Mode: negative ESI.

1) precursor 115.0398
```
[41.999:11]
[59.014:18] C2H3O2- (loss of C3H4O)
[71.014:10] C3H3O2- (loss of C2H4O)
[71.050:29] C4H7O- (loss of CO2)
[74.025:12]
[115.040:100] C5H7O3- precursor
```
C5H7O3-; most likely C5H8O3 as [M-H]-. No structure assigned. Estimated probability 0.97. It comes off at 2.1 min. Energy setting: 30.
Possible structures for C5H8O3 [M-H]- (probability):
5-oxopentanoate, O=CCCCC(=O)O 0.34
other 0.66

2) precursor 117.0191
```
[59.014:10] C2H3O2- (loss of C2H2O2)
[71.014:3]
[71.050:6]
[73.029:100] C3H5O2- (loss of CO2)
[74.025:3]
[99.009:14] C4H3O3- (loss of H2O)
[117.019:85] C4H5O4- precursor
```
Composition C4H5O4-; not identified further. Estimated probability 1.00. It comes off at 2.1 min. Energy setting: 30.

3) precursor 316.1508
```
[74.025:22] C2H4NO2-
[102.056:15] C4H8NO2-
[126.881:39]
[128.035:87] C5H6NO3-
[146.046:34] C5H8NO4-
[168.030:17] C7H6NO4-
[169.098:23] C8H13N2O2-
[170.871:30]
[186.125:15] C8H16N3O2-
[187.109:100] C8H15N2O3-
[219.071:14]
[223.109:37] C11H15N2O3- (loss of C2H7NO3)
[242.943:12]
[250.978:11]
[272.162:34]
[316.150:89] C13H22N3O6- precursor
```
Composition C13H22N3O6-; not identified further. Estimated probability 1.00. It comes off at 2.1 min. Energy setting: 30.

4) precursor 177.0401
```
[44.998:100] CHO2-
[49.998:18]
[57.047:21]
[59.014:45] C2H3O2-
[89.024:37] C3H5O3- (loss of C3H4O3)
[92.040:23]
[99.009:38] C4H3O3- (loss of C2H6O3)
[129.020:25] C5H5O4- (loss of CH4O2)
[141.868:25]
```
Composition C6H9O6-; not identified further. Estimated probability 1.00. It comes off at 2.0 min. Energy setting: 30.

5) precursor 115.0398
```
[41.999:9]
[59.014:22] C2H3O2- (loss of C3H4O)
[59.050:7] C3H7O- (loss of C2O2)
[59.922:8]
[71.050:28] C4H7O- (loss of CO2)
[74.025:10]
[80.111:9]
[98.024:9]
[115.040:100] C5H7O3- precursor
```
C5H7O3-; most likely C5H8O3 as [M-H]-. No structure assigned. Class: Fatty Acyls. Estimated probability 0.96. It comes off at 2.1 min. Energy setting: 30.
Possible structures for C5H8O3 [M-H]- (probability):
5-oxopentanoate, O=CCCCC(=O)O 0.55
Levulinic acid, CC(=O)CCC(=O)O 0.04
other 0.41

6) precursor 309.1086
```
[101.941:2]
[119.050:3] C8H7O-
[127.051:21] C5H7N2O2-
[128.035:100] C5H6NO3- (*C(=O)CCC(N)C(=O)O)
[141.066:2] C6H9N2O2-
[145.930:3]
[163.040:3] C9H7O3- (*C(Cc1ccc(O)cc1)C(=O)O)
[167.046:19] C7H7N2O3-
[171.933:2]
[180.066:63] C9H10NO3- (*NC(Cc1ccc(O)cc1)C(=O)O)
[185.056:4] C7H9N2O4-
[220.006:17]
[238.017:2]
[247.108:10] C13H15N2O3- (loss of CH2O3)
[263.996:6]
[265.119:3] C13H17N2O4- (loss of CO2)
[282.007:6]
[291.098:21] C14H15N2O5- (loss of H2O)
[309.108:3] C14H17N2O6- precursor
```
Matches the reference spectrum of Glutamyltyrosine. Formula C14H18N2O6, ion [M-H]-, structure NC(CCC(=O)NC(Cc1ccc(O)cc1)C(=O)O)C(=O)O. It comes off at 2.0 min. Energy setting: 30.

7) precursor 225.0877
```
[59.013:9] C2H3O2-
[71.014:8] C3H3O2-
[72.950:4]
[82.030:7] C4H4NO-
[89.024:11] C3H5O3-
[91.912:9]
[104.928:10]
[112.041:5] C5H6NO2-
[113.072:5] C5H9N2O-
[135.902:27]
[144.909:14]
[152.061:3]
[153.067:12] C7H9N2O2- (loss of C3H4O2)
[165.067:13] C8H9N2O2- (loss of C2H4O2)
[178.834:15]
[181.098:82] C9H13N2O2- (loss of CO2)
[207.077:4] C10H11N2O3- (loss of H2O)
[225.088:100] C10H13N2O4- precursor
```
Composition C10H13N2O4-; not identified further. Estimated probability 0.95. It comes off at 2.0 min. Energy setting: 30.

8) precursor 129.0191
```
[44.998:25] CHO2- (loss of C4H4O2)
[57.035:6] C3H5O- (loss of C2O3)
[68.998:6] C3HO2- (loss of C2H4O2)
[80.965:11]
[85.029:100] C4H5O2- (loss of CO2)
[88.040:7]
[101.024:18] C4H5O3- (loss of CO)
[129.019:66] C5H5O4- precursor
```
C5H5O4-; most likely C5H6O4 as [M-H]-. No structure assigned. Estimated probability 0.95. It comes off at 2.1 min. Energy setting: 30.
Possible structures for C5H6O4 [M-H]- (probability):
Citraconic acid, CC(=CC(=O)O)C(=O)O 0.16
2-methyl-3,4-dioxobutanoic acid, CC(C(=O)O)C(=O)C=O 0.07
O=C1CCC(C(=O)O)O1 0.04
2,5-dioxopentanoic acid, O=CCCC(=O)C(=O)O 0.04
other 0.69

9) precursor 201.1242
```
[74.936:5]
[81.926:4]
[100.953:5]
[106.008:4]
[127.870:4]
[129.104:4] C6H13N2O- (loss of C3H4O2)
[130.087:13] C6H12NO2- (loss of C3H5NO)
[144.943:4]
[156.943:6]
[157.134:54] C8H17N2O- (loss of CO2)
[164.836:9]
[164.904:5]
[201.125:100] C9H17N2O3- precursor
```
C9H17N2O3-; most likely C9H18N2O3 as [M-H]-. No structure assigned. Class: Carboxylic acids and derivatives. Estimated probability 0.97. It comes off at 2.1 min. Energy setting: 30.
Possible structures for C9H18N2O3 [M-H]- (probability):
Ala-Ile, CCC(C)C(NC(=O)C(C)N)C(=O)O 0.13
Ala-Leu, CC(C)CC(NC(=O)C(C)N)C(=O)O 0.11
other 0.76

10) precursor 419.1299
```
[101.024:7] C4H5O3-
[125.036:100] C5H5N2O2-
[131.035:16] C5H7O4-
[151.960:7]
[161.905:7]
[241.083:60] C10H13N2O5-
[253.967:16]
[314.378:7]
[373.125:25] C15H21N2O9- (loss of CH2O2)
[397.459:8]
```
Composition C16H23N2O11-; not identified further. Estimated probability 0.99. It comes off at 2.0 min. Energy setting: 30.

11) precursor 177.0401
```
[44.998:100] CHO2-
[89.024:28] C3H5O3- (loss of C3H4O3)
[95.900:22]
[129.019:57] C5H5O4- (loss of CH4O2)
[141.869:21]
[149.954:22]
```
Composition C6H9O6-; not identified further. Estimated probability 0.98. It comes off at 2.1 min. Energy setting: 30.

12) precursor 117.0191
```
[51.080:2]
[59.014:8] C2H3O2- (loss of C2H2O2)
[71.014:3]
[71.050:6]
[73.029:100] C3H5O2- (loss of CO2)
[74.018:2]
[75.009:3]
[99.008:9] C4H3O3- (loss of H2O)
[115.111:2]
[117.019:88] C4H5O4- precursor
```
Composition C4H5O4-; not identified further. Estimated probability 1.00. It comes off at 2.0 min. Energy setting: 30.

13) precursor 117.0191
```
[59.014:5] C2H3O2- (loss of C2H2O2)
[71.014:4]
[71.050:4]
[73.029:100] C3H5O2- (loss of CO2)
[74.025:4]
[99.009:15] C4H3O3- (loss of H2O)
[117.019:69] C4H5O4- precursor
```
Composition C4H5O4-; not identified further. Estimated probability 1.00. It comes off at 2.1 min. Energy setting: 30.

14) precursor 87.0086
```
[41.003:1] C2HO- (loss of CH2O2)
[43.019:6] C2H3O- (loss of CO2)
[44.014:1]
[59.014:1] C2H3O2- (loss of CO)
[87.009:100] C3H3O3- precursor
```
Composition C3H3O3-; not identified further. Estimated probability 1.00. It comes off at 2.1 min. Energy setting: 30.

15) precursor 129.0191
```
[44.998:21] CHO2- (loss of C4H4O2)
[57.035:9] C3H5O- (loss of C2O3)
[59.014:8] C2H3O2- (loss of C3H2O2)
[73.029:9] C3H5O2- (loss of C2O2)
[80.965:8]
[85.029:100] C4H5O2- (loss of CO2)
[88.040:8]
[96.960:6]
[101.024:17] C4H5O3- (loss of CO)
[129.019:74] C5H5O4- precursor
```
Composition C5H5O4-; not identified further. May be an in-source fragment. Estimated probability 1.00. It comes off at 2.0 min. Energy setting: 30.

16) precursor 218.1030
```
[71.014:10] C3H3O2-
[80.965:2]
[88.040:100] C3H6NO2-
[127.870:19]
[146.082:63] C6H12NO3- (*NC(=O)C(O)C(C)(C)CO)
[188.112:3]
[218.103:37] C9H16NO5- precursor
```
pantothenic acid, CC(C)(CO)C(O)C(=O)NCCC(=O)O; C9H17NO5, [M-H]-. No standard was run. Class: Organooxygen compounds. Estimated probability 0.96. It comes off at 2.1 min. Energy setting: 30.
Possible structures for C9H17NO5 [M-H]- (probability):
pantothenic acid, CC(C)(CO)C(O)C(=O)NCCC(=O)O 0.96
other 0.04

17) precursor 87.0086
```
[41.003:2] C2HO- (loss of CH2O2)
[43.019:8] C2H3O- (loss of CO2)
[46.023:1]
[87.009:100] C3H3O3- precursor
```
Composition C3H3O3-; not identified further. Estimated probability 1.00. It comes off at 2.0 min. Energy setting: 30.

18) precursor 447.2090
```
[113.036:10] C4H5N2O2-
[130.087:100] C6H12NO2-
[183.114:5] C9H15N2O2-
[196.073:8] C8H10N3O3-
[227.103:15] C10H15N2O4-
[244.128:5]
[310.018:3]
[327.166:35]
[352.400:3]
[447.206:6] C18H31N4O9- precursor
```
C18H31N4O9-; most likely C18H32N4O9 as [M-H]-. No structure assigned. Estimated probability 0.99. It comes off at 2.0 min. Energy setting: 30.
Possible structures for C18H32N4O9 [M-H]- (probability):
CC(=O)NC1C(NC(=O)CC(N)C(=O)NC(CC(C)C)C(=O)O)OC(CO)C(O)C1O (in silico) 0.09
CCC(C)C(NC(=O)C(N)CC(=O)NC1OC(CO)C(O)C(O)C1NC(C)=O)C(=O)O (in silico) 0.04
other 0.87

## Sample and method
Species: Mus musculus
Instrument: Thermo Orbitrap Exploris 120
Preparation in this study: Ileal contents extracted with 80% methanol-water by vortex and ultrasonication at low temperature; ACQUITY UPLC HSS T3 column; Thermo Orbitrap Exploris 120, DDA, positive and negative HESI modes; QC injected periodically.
Sample: time: 8 weeks; dose: 0 mg/kg; treatment: saline control (gavage); material: ileal contents; strain: C57BL/6J; extract: 80% methanol-water
Title: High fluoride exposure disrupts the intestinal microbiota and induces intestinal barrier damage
